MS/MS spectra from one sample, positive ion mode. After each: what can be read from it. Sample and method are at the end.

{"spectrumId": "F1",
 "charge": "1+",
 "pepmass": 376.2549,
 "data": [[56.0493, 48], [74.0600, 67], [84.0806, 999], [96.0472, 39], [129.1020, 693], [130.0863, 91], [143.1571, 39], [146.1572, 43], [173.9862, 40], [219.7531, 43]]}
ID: Likely formula C16H33N5O5 ([M+H]+, ion C16H34N5O5+). Class: Polypeptides. Eluted at 17.3 min. CE 50.
Candidates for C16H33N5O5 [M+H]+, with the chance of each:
  lysylthreonyllysine, CC(O)C(NC(=O)C(N)CCCCN)C(=O)NC(CCCCN)C(=O)O: 21%
  threonyllysyllysine, CC(O)C(N)C(=O)NC(CCCCN)C(=O)NC(CCCCN)C(=O)O: 6%
  not listed: 73%

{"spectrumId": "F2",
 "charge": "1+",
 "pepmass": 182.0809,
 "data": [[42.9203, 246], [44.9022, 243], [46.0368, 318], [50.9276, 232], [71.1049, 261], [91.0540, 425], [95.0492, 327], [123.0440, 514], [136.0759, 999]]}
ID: Likely formula C9H11NO3 ([M+H]+, ion C9H12NO3+). Eluted at 17.8 min. CE 50.
Candidates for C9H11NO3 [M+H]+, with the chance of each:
  Tyrosine, NC(Cc1ccc(O)cc1)C(=O)O: 34%
  3-Hydroxyphenylalanine, NC(Cc1cccc(O)c1)C(=O)O: 4%
  not listed: 62%

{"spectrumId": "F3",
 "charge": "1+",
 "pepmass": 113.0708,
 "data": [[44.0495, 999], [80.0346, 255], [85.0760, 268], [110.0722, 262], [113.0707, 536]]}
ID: Ion formula C5H9N2O+; adduct and structure open. Eluted at 18.0 min. CE 50.

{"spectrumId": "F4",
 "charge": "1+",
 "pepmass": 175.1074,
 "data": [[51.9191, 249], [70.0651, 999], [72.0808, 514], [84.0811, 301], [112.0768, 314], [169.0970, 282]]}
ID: Ion formula C7H15N2O3+; adduct and structure open. Class: Carboxylic acids and derivatives. Eluted at 18.2 min. CE 50.
Candidates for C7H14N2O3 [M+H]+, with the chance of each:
  N-epsilon-Formyl-L-lysine, NC(CCCCNC=O)C(=O)O: 19%
  not listed: 81%

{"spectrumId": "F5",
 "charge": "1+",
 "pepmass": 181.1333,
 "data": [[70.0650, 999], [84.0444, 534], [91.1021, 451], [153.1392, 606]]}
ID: Ion formula C10H17N2O+; adduct and structure open. Eluted at 18.3 min. CE 50.

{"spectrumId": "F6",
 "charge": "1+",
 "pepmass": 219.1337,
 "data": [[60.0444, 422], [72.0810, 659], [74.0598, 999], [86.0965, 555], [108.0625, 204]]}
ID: Ion formula C9H19N2O4+; adduct and structure open. Class: Carboxylic acids and derivatives. Eluted at 18.4 min. CE 50.

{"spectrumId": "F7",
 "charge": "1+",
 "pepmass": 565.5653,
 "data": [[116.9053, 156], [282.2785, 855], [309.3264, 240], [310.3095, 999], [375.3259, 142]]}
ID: Ion formula C36H73N2O2+; adduct and structure open. Eluted at 18.5 min. CE 50.
Candidates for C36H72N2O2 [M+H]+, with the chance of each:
  N-[2-(hexadecanoylamino)ethyl]octadecanamide, CCCCCCCCCCCCCCCCCC(=O)NCCNC(=O)CCCCCCCCCCCCCCC: 37%
  N-[4-(hexadecanoylamino)butyl]hexadecanamide, CCCCCCCCCCCCCCCC(=O)NCCCCNC(=O)CCCCCCCCCCCCCCC: 4%
  not listed: 59%

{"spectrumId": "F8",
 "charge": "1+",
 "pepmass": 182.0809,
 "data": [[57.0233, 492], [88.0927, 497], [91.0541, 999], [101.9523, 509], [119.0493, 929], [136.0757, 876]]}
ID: Likely formula C9H11NO3 ([M+H]+, ion C9H12NO3+). Eluted at 18.6 min. CE 50.
Candidates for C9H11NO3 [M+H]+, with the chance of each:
  3-Hydroxyphenylalanine, NC(Cc1cccc(O)c1)C(=O)O: 37%
  not listed: 63%

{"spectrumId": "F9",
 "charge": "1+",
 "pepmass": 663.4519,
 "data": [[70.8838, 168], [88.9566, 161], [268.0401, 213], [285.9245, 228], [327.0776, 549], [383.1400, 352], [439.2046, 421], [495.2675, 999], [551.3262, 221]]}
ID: Unknown. Eluted at 18.6 min. CE 50.

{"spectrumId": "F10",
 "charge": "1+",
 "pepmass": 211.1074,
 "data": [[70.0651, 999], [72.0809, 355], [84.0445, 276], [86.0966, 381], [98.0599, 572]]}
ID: Ion formula C10H15N2O3+; adduct and structure open. Eluted at 18.9 min. CE 50.

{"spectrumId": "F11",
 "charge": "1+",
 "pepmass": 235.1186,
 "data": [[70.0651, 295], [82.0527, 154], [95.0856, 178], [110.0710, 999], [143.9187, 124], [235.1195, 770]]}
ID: Ion formula C11H15N4O2+; adduct and structure open. Class: Carboxylic acids and derivatives. Eluted at 18.9 min. CE 50.

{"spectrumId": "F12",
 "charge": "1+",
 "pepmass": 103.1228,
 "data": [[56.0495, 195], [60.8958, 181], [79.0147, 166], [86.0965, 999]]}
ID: Likely formula C5H14N2 ([M+H]+, ion C5H15N2+). Class: Organonitrogen compounds. Eluted at 19.1 min. CE 50.
Candidates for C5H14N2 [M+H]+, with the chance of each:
  Cadaverine, NCCCCCN: 34%
  N-Isopropylethylenediamine, CC(C)NCCN: 6%
  Dimethylaminopropylamine, CN(C)CCCN: 6%
  not listed: 54%

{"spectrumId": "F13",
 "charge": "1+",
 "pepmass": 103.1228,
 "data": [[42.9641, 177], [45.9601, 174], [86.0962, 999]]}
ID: Likely formula C5H14N2 ([M+H]+, ion C5H15N2+). Class: Organonitrogen compounds. Eluted at 19.5 min. CE 50.
Candidates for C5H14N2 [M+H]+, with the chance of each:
  Cadaverine, NCCCCCN: 30%
  Dimethylaminopropylamine, CN(C)CCCN: 6%
  N-Isopropylethylenediamine, CC(C)NCCN: 4%
  not listed: 60%

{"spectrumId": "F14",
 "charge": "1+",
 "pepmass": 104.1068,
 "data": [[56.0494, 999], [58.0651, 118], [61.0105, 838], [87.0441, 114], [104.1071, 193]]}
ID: Ion formula C5H14NO+; adduct and structure open. Class: Organonitrogen compounds. Eluted at 19.5 min. CE 50.

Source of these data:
Instrument: Thermo Orbitrap Exploris 240
Run type: pooled QC
Sample metadata: material: Bacterial cells
Dataset: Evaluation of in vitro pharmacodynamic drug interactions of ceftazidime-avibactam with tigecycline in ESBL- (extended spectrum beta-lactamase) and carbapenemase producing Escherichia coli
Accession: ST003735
